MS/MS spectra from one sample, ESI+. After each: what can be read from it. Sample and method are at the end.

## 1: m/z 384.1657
**Top [> 60 %]** 349.1291 [C18H21O7+], 367.1393 [C18H23O8+]
**High [25–60 %]** 285.1124 [C17H17O4+], 303.1232 [C17H19O5+], 321.1344 [C17H21O6+], 331.1180 [C18H19O6+], 331.1547, 349.1659, 384.1667 [C18H26NO8+ (precursor)]
**Mid [5–25 %]** 257.1176 [C16H17O3+], 275.1280 [C16H19O4+], 289.1079 [C16H17O5+], 349.0919, 366.1561 [C18H24NO7+]
Annotation: Ion formula C18H26NO8+; adduct and structure open. tR 237 s.

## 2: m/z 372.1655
**Top [> 60 %]** 117.0547 [C5H9O3+]
**High [25–60 %]** 89.0599 [C4H9O2+], 133.0861 [C6H13O3+], 337.1292 [C17H21O7+]
**Mid [5–25 %]** 161.0812 [C7H13O4+], 245.1176 [C15H17O3+], 273.1128 [C16H17O4+], 277.1078 [C15H17O5+], 291.1235 [C16H19O5+], 309.1342 [C16H21O6+], 319.1184 [C17H19O6+], 337.0926, 355.1400 [C17H23O8+], 355.1960
Annotation: C17H26NO8+; most likely C17H22O8 as [M+NH4]+. No structure assigned. tR 239 s.

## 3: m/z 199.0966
**Top [> 60 %]** 93.0699 [C7H9+], 107.0491 [C7H7O+], 121.0647 [C8H9O+], 139.0753 [C8H11O2+], 167.0703 [C9H11O3+]
**High [25–60 %]** 97.0648, 149.0597 [C9H9O2+]
**Mid [5–25 %]** 79.0544 [C6H7+], 91.0542 [C7H7+], 95.0491, 123.0439, 125.0596, 135.0804, 181.0858
Annotation: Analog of Methyl caffeate (COC(=O)C=Cc1ccc(O)c(O)c1); mass difference +4.0313, +H4. That gives C10H14O4 ([M+H]+). The formula is firmer than the structure. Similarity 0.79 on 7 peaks. tR 238 s.

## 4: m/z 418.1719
**Top [> 60 %]** 337.1284 [C17H21O7+], 365.1234 [C18H21O8+], 383.1340 [C18H23O9+]
**High [25–60 %]** 147.0473, 189.0921 [C12H13O2+], 231.1019, 277.1076 [C15H17O5+], 291.1232 [C16H19O5+], 305.1022 [C16H17O6+], 319.1177 [C17H19O6+], 323.1128 [C16H19O7+], 347.1124 [C18H19O7+], 351.1077 [C17H19O8+], 355.1391 [C17H23O8+]
Annotation: C18H28NO10+; most likely C18H24O10 as [M+NH4]+. No structure assigned. tR 238 s.

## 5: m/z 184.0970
**Top [> 60 %]** 184.0971 [C9H14NO3+ (precursor)]
**High [25–60 %]** 93.0701 [C7H9+], 105.0701 [C8H9+], 106.0653 [C7H8N+], 107.0493 [C7H7O+], 121.0650 [C8H9O+], 124.0759 [C7H10NO+], 149.0600 [C9H9O2+], 166.0865 [C9H12NO2+], 167.0705 [C9H11O3+]
**Mid [5–25 %]** 120.0810 [C8H10N+], 122.0966 [C8H12N+], 139.0755 [C8H11O2+], 148.0758 [C9H10NO+]
Annotation: Ion formula C9H14NO3+; adduct and structure open. tR 239 s.

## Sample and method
Source given for the study: Ocean Environmental Samples
Acquired on: Q Exactive
Method: Q Exactive
Setting: ocean, CCE P2107 cruise
Project: 220420 CCEP2107JA EnvMetabOrbi
